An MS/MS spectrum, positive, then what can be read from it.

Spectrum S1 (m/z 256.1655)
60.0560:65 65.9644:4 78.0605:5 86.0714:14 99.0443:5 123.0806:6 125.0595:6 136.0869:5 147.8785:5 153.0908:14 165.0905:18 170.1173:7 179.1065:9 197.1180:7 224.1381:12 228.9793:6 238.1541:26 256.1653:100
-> Tentative composition C12H22N3O3+. (p = 0.68). RT = 1.9 min.
Fragment ions: 256.1653 C12H22N3O3+ precursor; 238.1541 C12H20N3O2+; 224.1381 C11H18N3O2+; 197.1180 C11H17O3+; 179.1065 C11H15O2+; 170.1173 C9H16NO2+; 165.0905 C10H13O2+; 153.0908 C9H13O2+; 136.0869 C7H10N3+; 125.0595 C7H9O2+; 123.0806 C8H11O+; 99.0443 C5H7O2+; 86.0714 C3H8N3+

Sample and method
Source given for the study: environmental samples
MS platform: Q Exactive
Study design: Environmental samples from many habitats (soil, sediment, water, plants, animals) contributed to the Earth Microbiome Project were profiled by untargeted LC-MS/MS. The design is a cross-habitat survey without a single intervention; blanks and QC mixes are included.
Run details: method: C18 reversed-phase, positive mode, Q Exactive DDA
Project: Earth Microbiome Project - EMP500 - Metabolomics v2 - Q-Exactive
